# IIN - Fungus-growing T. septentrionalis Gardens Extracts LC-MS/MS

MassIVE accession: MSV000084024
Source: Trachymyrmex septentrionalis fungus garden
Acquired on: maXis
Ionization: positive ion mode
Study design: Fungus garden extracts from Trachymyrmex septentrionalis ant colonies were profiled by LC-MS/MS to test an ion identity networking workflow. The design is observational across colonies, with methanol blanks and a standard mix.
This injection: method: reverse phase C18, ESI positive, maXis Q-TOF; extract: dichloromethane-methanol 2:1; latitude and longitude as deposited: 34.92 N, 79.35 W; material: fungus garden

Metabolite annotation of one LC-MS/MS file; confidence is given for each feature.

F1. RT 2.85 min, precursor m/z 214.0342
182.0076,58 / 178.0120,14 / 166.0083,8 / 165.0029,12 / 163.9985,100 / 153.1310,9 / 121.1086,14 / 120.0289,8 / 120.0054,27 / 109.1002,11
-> Likely formula C8H7NO6 ([M+H]+, ion C8H8NO6+). (p = 0.96).
Fragment ions: 182.0076 C7H4NO5+

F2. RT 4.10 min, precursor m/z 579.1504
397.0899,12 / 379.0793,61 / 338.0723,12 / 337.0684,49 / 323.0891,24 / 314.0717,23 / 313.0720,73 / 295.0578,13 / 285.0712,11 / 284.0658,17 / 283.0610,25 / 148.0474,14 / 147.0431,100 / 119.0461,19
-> Likely formula C30H26O12 ([M+H]+, ion C30H27O12+). (p = 0.99).
Fragment ions: 397.0899 C21H17O8+ | 379.0793 C21H15O7+ | 337.0684 C19H13O6+ | 323.0891 C19H15O5+ | 313.0720 C17H13O6+ | 295.0578 C17H11O5+ | 283.0610 C16H11O5+ | 147.0431 C9H7O2+
Chance of each structure for C30H26O12 [M+H]+: Vitexin 2''-O-p-coumarate, O=C(C=Cc1ccc(O)cc1)OC1C(c2c(O)cc(O)c3c(=O)cc(-c4ccc(O)cc4)oc23)OC(CO)C(O)C1O, p=0.23 | O=C(C=Cc1ccc(O)cc1)OCC1OC(c2c(O)cc3oc(-c4ccc(O)cc4)cc(=O)c3c2O)C(O)C(O)C1O, p=0.10 | O=C(C=Cc1ccc(O)cc1)OCC1OC(c2c(O)cc(O)c3c(=O)cc(-c4ccc(O)cc4)oc23)C(O)C(O)C1O (in silico), p=0.07 | something else, p=0.60

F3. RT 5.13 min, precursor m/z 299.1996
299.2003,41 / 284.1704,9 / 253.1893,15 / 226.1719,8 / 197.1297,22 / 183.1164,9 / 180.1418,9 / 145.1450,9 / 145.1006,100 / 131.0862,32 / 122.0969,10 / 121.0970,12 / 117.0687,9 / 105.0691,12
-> Ion formula C20H27O2+; adduct and structure open. (p = 0.98).
Fragment ions: 299.2003 C20H27O2+ precursor | 183.1164 C14H15+ | 145.1006 C11H13+ | 131.0862 C10H11+ | 117.0687 C9H9+ | 105.0691 C8H9+
Chance of each structure: CC(C)(O)c1ccc2c(c1)CCC1C(C)(C(=O)O)CCCC21C as [M+H-H2O]+, p=0.25 | C=C(C)c1ccc2c(c1)CCC1C(C)(C(=O)O)CCCC21C as [M+H]+, p=0.06 | CC12CCC3C(CCC4CC(=O)C5=C(C5)C43C)C1CCC2=O as [M+H]+, p=0.05 | C=C(C)C(=O)OC1(C)c2ccccc2CCC12CCCCC2 as [M+H]+, p=0.04 | something else, p=0.60

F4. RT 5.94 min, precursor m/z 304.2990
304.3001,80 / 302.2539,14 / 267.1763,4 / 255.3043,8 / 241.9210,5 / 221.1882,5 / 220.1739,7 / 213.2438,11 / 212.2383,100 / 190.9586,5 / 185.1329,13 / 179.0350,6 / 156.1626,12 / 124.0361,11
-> Ion formula C21H38N+; adduct and structure open. (p = 0.95).
Fragment ions: 304.3001 C21H38N+ precursor | 212.2383 C14H30N+

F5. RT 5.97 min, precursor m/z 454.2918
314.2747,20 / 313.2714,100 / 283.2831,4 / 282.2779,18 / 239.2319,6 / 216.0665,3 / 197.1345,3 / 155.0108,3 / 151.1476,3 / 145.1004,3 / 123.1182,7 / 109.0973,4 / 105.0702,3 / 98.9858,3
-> Level 3: LPE 16:0 | C21H44NO7P | [M+H]+. Branching and the place of the chain on the backbone are not determined.
Fragment ions: 313.2714 C19H37O3+ | 282.2779 C18H36NO+

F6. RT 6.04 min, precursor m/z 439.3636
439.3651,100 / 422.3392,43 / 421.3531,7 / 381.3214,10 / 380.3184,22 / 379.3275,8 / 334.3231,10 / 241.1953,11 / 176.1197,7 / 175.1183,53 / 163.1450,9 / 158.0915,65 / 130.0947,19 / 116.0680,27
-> Likely formula C24H46N4O3 ([M+H]+, ion C24H47N4O3+). (p = 0.93).
Fragment ions: 439.3651 C24H47N4O3+ precursor | 422.3392 C24H44N3O3+ | 421.3531 C24H45N4O2+ | 380.3184 C23H42NO3+ | 334.3231 C21H40N3+ | 241.1953 C18H25+ | 175.1183 C6H15N4O2+ | 163.1450 C7H19N2O2+ | 158.0915 C6H12N3O2+

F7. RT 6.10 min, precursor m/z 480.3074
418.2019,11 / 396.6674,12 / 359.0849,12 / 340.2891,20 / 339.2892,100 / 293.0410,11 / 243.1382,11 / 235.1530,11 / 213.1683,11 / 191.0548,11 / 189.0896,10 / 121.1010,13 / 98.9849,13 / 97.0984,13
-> Fragments are those of a lysophosphatidylethanolamine. Mass fits LPE 18:1, C23H46NO7P, as [M+H]+. The chain is known only by its carbons and double bonds.
Fragment ions: 339.2892 C21H39O3+ | 243.1382 C16H19O2+ | 189.0896 C12H13O2+ | 121.1010 C9H13+ | 98.9849 H4O4P+

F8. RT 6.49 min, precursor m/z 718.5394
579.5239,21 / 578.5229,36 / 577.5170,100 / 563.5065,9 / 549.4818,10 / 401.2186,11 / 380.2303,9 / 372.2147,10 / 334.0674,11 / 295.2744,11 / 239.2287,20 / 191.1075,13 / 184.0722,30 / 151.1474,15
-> Ion formula C39H77NO8P+; adduct and structure open. Class: Glycerophospholipids. (p = 0.98).
Fragment ions: 577.5170 C37H69O4+ | 563.5065 C36H67O4+ | 191.1075 C12H15O2+ | 184.0722 C5H15NO4P+ | 151.1474 C11H19+

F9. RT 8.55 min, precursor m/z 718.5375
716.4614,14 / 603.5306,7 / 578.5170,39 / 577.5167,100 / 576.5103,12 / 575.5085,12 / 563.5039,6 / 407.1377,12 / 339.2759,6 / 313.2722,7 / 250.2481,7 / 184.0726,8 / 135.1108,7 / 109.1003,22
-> Ion formula C39H77NO8P+; adduct and structure open. (p = 0.99).
Fragment ions: 577.5167 C37H69O4+ | 576.5103 C33H71NO4P+ | 563.5039 C36H67O4+ | 313.2722 C19H37O3+ | 184.0726 C5H15NO4P+ | 109.1003 C8H13+

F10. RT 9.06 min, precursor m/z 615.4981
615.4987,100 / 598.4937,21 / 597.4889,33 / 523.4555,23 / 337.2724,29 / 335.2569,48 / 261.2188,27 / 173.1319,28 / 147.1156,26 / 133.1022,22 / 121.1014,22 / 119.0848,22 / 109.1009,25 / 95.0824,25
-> Tentative composition C39H67O5+.
Fragment ions: 615.4987 C39H67O5+ precursor | 597.4889 C39H65O4+ | 337.2724 C21H37O3+ | 335.2569 C21H35O3+ | 173.1319 C13H17+ | 147.1156 C11H15+ | 133.1022 C10H13+ | 121.1014 C9H13+ | 119.0848 C9H11+ | 109.1009 C8H13+

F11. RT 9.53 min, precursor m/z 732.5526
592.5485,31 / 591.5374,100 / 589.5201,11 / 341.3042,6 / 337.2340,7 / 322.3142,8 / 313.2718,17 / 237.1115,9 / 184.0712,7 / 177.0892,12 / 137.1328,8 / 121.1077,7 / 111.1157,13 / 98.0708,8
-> Ion formula C40H79NO8P+; adduct and structure open. Class: Glycerophospholipids. (p = 0.98).
Fragment ions: 591.5374 C38H71O4+ | 589.5201 C38H69O4+ | 341.3042 C21H41O3+ | 313.2718 C19H37O3+ | 237.1115 C13H17O4+ | 137.1328 C10H17+ | 111.1157 C8H15+

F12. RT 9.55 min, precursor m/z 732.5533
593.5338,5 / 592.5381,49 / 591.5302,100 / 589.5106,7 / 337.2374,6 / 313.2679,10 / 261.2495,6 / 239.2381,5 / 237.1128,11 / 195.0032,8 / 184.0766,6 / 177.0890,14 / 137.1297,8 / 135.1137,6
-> Ion formula C40H79NO8P+; adduct and structure open. (p = 0.99).
Fragment ions: 592.5381 C34H75NO4P+ | 591.5302 C38H71O4+ | 337.2374 C20H33O4+ | 239.2381 C16H31O+ | 237.1128 C13H17O4+ | 184.0766 C12H10NO+

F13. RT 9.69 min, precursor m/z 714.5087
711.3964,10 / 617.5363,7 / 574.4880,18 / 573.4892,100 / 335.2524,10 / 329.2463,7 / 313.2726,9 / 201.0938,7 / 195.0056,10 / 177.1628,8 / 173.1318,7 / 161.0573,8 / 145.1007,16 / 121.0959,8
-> Lipid: PE 34:3 (C39H72NO8P, [M+H]+).
Fragment ions: 573.4892 C37H65O4+ | 329.2463 C22H33O2+ | 313.2726 C19H37O3+ | 195.0056 C5H8O6P+ | 177.1628 C13H21+ | 173.1318 C13H17+ | 145.1007 C11H13+

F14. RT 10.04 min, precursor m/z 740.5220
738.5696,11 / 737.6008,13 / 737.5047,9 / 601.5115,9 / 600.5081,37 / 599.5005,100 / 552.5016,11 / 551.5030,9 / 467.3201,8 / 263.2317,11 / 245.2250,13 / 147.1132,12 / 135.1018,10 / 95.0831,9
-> [M+H]+ of PE 36:4, C41H74NO8P (rule-based lipid annotation).
Fragment ions: 600.5081 C35H71NO4P+ | 599.5005 C39H67O4+ | 552.5016 C34H66NO4+ | 551.5030 C35H67O4+ | 245.2250 C18H29+ | 135.1018 C6H15O3+

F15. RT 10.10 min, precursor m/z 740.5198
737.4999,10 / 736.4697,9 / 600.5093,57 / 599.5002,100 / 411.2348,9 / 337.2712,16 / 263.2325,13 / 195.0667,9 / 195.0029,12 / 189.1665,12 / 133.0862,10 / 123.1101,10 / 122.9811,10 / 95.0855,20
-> Fragments are those of a phosphatidylethanolamine. Mass fits PE 36:4, C41H74NO8P, as [M+H]+. Only the total of carbons and double bonds is known.
Fragment ions: 600.5093 C35H71NO4P+ | 599.5002 C39H67O4+ | 337.2712 C21H37O3+ | 195.0667 C10H11O4+ | 95.0855 C7H11+

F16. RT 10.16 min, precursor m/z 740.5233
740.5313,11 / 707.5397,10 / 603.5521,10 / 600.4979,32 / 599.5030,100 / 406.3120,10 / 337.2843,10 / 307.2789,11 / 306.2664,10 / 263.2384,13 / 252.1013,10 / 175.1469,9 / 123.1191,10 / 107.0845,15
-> Lipid: PE 36:4 (C41H74NO8P, [M+H]+).
Fragment ions: 600.4979 C38H66NO4+ | 599.5030 C39H67O4+ | 406.3120 C28H40NO+ | 337.2843 C18H42O3P+ | 263.2384 C18H31O+ | 175.1469 C13H19+ | 107.0845 C8H11+

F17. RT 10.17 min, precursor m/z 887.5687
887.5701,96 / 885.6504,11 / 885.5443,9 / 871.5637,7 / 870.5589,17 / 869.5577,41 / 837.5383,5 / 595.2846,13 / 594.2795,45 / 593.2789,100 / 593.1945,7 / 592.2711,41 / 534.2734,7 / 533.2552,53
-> Likely formula C55H74N4O6 ([M+H]+, ion C55H75N4O6+). (p = 0.94).
Fragment ions: 887.5701 C55H75N4O6+ precursor | 869.5577 C55H73N4O5+ | 593.2789 C35H37N4O5+ | 592.2711 C37H38NO6+ | 534.2734 C34H36N3O3+ | 533.2552 C33H33N4O3+

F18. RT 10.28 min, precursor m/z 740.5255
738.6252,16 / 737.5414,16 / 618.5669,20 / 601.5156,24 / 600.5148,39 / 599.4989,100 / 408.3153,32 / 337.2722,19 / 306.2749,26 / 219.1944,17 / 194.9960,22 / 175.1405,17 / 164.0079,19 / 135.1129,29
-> phosphatidylethanolamine; PE 36:4; C41H74NO8P; [M+H]+. Only the total of carbons and double bonds is known.
Fragment ions: 601.5156 C39H69O4+ | 599.4989 C39H67O4+ | 337.2722 C21H37O3+ | 219.1944 C12H27O3+

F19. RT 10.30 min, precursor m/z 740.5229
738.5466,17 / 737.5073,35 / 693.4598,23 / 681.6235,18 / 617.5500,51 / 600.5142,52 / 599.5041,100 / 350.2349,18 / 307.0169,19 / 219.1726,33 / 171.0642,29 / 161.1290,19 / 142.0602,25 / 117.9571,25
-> phosphatidylethanolamine; PE 36:4; C41H74NO8P; [M+H]+. Sum composition; the individual chains are not resolved.
Fragment ions: 617.5500 C40H73O4+ | 599.5041 C39H67O4+ | 350.2349 C20H32NO4+ | 219.1726 C15H23O+ | 171.0642 C8H11O4+

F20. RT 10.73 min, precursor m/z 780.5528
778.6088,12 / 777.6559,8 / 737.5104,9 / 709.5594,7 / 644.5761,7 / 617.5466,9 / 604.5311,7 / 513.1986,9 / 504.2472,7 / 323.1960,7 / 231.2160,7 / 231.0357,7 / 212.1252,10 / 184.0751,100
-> Fragments are those of a phosphatidylcholine. Mass fits PC 36:5, C44H78NO8P, as [M+H]+. Sum composition; the individual chains are not resolved.
Fragment ions: 737.5104 C42H74O8P+ | 604.5311 C38H70NO4+ | 323.1960 C15H32O5P+ | 184.0751 C12H10NO+
